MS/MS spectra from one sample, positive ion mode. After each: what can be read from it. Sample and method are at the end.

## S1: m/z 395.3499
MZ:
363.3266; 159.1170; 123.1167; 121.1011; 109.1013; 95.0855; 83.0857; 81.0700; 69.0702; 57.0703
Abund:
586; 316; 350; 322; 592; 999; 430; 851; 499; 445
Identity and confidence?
Composition C25H47O3+; not identified further. Likely class: Fatty Acyls. Estimated probability 1.00. It comes off at 5.7 min.

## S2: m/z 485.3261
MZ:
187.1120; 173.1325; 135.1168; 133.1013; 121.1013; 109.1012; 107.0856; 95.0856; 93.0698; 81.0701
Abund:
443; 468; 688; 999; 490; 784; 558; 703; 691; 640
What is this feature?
Composition C30H45O5+; not identified further. Estimated probability 1.00. It comes off at 5.7 min.

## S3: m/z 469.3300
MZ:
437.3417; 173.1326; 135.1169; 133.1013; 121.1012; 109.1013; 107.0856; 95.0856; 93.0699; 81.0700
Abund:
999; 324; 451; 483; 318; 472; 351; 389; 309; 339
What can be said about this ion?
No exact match. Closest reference: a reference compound, CC(=CCCC(C)C1CCC2(C)C3=CCC4C(C)(C)C(=O)CCC4(C)C3CCC12C)C(=O)O ([M+H]+ 455.3520), shifted by +13.9793 (+O -H2). Formula C30H44O4, [M+H]+. The link is tentative. It comes off at 5.8 min.

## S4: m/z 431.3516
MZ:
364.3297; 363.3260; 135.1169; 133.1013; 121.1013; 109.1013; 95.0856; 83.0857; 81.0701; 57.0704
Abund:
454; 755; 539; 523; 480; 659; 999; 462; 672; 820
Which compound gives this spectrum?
Peaks explained: 363.3260 C24H43O2+, 95.0856 C7H11+, 81.0701 C6H9+, 57.0704 C4H9+. Composition C28H47O3+; not identified further. Estimated probability 1.00. It comes off at 5.8 min.

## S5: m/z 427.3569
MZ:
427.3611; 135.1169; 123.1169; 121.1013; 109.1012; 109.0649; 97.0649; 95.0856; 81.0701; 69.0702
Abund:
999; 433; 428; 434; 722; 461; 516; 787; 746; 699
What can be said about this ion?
Fragments: 123.1169 C9H15+, 109.1012 C8H13+, 109.0649 C7H9O+, 95.0856 C7H11+, 81.0701 C6H9+, 69.0702 C5H9+. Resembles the [M+H-H2O]+ spectrum of Protopanaxadiol (CC(C)=CCCC(C)(O)C1CCC2(C)C1C(O)CC1C3(C)CCC(O)C(C)(C)C3CCC12C, m/z 443.3884); the precursor differs by -CH4. Ion formula C29H47O2+. The scaffold is a hypothesis. It comes off at 5.8 min.

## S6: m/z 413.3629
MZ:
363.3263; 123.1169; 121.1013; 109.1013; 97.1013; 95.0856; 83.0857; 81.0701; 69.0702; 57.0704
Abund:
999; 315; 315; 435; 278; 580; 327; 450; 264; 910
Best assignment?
Peaks explained: 363.3263 C24H43O2+, 95.0856 C7H11+, 57.0704 C4H9+. C25H49O4+; most likely C25H48O4 as [M+H]+. No structure assigned. Likely class: Fatty Acyls. Estimated probability 0.94. It comes off at 5.8 min.

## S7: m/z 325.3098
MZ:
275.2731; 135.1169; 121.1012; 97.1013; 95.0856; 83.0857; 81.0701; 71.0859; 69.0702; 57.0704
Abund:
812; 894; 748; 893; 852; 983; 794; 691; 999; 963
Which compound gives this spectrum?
Assigned ions: 83.0857 C6H11+, 69.0702 C5H9+, 57.0704 C4H9+. Composition C21H41O2+; not identified further. Estimated probability 1.00. It comes off at 5.8 min.

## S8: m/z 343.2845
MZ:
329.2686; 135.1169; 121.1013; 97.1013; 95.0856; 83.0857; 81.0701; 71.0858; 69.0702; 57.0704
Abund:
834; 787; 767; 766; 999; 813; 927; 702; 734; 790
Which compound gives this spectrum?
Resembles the [M+H]+ spectrum of MG 18:1 (m/z 357.2999); the precursor differs by -CH2. Likely C20H38O4, observed as [M+H]+. Most simply one CH2 fewer (demethylated form or lower homolog), position undetermined. The link is tentative. It comes off at 5.8 min.

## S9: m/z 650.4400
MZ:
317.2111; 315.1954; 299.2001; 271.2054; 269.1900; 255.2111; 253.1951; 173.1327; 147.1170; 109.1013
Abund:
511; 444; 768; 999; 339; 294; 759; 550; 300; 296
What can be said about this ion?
Composition C40H60NO6+; not identified further. Estimated probability 0.94. It comes off at 5.8 min.

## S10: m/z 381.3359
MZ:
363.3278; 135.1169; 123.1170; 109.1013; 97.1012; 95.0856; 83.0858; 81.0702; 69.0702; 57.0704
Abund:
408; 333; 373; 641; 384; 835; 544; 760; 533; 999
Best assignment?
Composition C24H45O3+; not identified further. Likely class: Fatty Acyls. Estimated probability 0.99. It comes off at 5.8 min.

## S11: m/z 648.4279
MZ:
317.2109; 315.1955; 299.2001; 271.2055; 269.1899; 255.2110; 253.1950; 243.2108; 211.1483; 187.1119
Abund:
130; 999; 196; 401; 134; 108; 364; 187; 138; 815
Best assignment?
C40H58NO6+; most likely C40H54O6 as [M+NH4]+. No structure assigned. Estimated probability 0.91. It comes off at 5.8 min.

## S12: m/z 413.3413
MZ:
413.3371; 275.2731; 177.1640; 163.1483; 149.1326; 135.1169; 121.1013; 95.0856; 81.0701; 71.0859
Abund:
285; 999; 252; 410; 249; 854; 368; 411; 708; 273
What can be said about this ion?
Composition C28H45O2+; not identified further. Estimated probability 0.96. It comes off at 5.8 min.

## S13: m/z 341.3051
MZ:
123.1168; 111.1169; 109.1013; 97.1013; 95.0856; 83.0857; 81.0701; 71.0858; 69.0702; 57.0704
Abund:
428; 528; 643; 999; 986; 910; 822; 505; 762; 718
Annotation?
Assigned ions: 97.1013 C7H13+, 95.0856 C7H11+, 83.0857 C6H11+, 81.0701 C6H9+. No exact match. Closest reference: FA 22:1 ([M+H]+ 339.3258), shifted by +1.9793 (+O -CH2). Formula C21H40O3, [M+H]+. The link is tentative. It comes off at 5.9 min.

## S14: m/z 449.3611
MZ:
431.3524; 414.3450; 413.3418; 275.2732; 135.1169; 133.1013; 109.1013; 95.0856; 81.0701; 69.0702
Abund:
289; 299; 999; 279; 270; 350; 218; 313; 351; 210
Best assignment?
Peaks explained: 413.3418 C28H45O2+, 95.0856 C7H11+, 81.0701 C6H9+. Composition C28H49O4+; not identified further. Estimated probability 1.00. It comes off at 5.9 min.

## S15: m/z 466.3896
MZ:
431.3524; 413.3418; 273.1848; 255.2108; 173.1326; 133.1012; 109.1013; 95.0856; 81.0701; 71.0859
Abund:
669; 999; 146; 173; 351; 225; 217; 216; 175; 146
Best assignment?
C28H52NO4+; most likely C28H48O4 as [M+NH4]+. No structure assigned. Estimated probability 0.97. It comes off at 5.9 min.

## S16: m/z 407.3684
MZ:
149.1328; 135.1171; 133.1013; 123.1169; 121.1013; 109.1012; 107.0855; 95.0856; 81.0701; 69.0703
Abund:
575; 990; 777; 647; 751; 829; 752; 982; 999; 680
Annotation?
Composition C30H47+; not identified further. Estimated probability 0.97. It comes off at 5.9 min.

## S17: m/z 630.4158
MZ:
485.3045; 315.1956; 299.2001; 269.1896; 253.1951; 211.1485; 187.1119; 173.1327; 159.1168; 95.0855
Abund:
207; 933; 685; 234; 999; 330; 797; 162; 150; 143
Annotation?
Composition C40H56NO5+; not identified further. This ion alone may not settle the call. Estimated probability 0.92. It comes off at 5.9 min.

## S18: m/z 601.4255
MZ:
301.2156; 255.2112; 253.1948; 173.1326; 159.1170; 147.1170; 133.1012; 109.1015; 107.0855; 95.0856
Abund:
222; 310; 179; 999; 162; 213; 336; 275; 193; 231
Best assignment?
Fragment formulas: 255.2112 C19H27+, 173.1326 C13H17+, 109.1015 C8H13+, 95.0856 C7H11+. Composition C40H57O4+; not identified further. Estimated probability 1.00. It comes off at 5.9 min.
Ranked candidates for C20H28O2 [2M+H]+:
  dehydroabietic acid, CC(C)c1ccc2c(c1)CCC1C(C)(C(=O)O)CCCC21C, p=0.26
  CC(C)c1ccc2c(c1)CCC1C(C)(OC=O)CCCC21C, p=0.04
  something else, p=0.70

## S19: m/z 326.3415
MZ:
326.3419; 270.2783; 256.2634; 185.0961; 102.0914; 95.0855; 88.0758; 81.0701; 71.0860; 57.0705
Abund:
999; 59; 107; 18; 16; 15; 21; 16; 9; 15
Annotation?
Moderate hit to amylamine-C16:0, CCCCCCCCCCCCCCCC(=O)NCCCCC; C21H43NO as [M+H]+. The formula is firmer than the structure. Chain isomers are possible. It comes off at 6.0 min.

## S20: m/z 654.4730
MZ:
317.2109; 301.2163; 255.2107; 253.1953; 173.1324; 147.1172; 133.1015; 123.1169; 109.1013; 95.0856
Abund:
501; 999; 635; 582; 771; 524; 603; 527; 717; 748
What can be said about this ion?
C40H64NO6+; most likely C40H60O6 as [M+NH4]+. No structure assigned. Estimated probability 0.98. It comes off at 6.0 min.

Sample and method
Source given for the study: environmental samples
Mass spectrometer: Q Exactive
Study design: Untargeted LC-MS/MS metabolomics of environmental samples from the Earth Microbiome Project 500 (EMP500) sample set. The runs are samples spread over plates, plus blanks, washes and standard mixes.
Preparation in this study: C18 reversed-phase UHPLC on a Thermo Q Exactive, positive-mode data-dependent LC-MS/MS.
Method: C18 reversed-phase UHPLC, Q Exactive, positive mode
Study: EMP 500 Metabolomics
MassIVE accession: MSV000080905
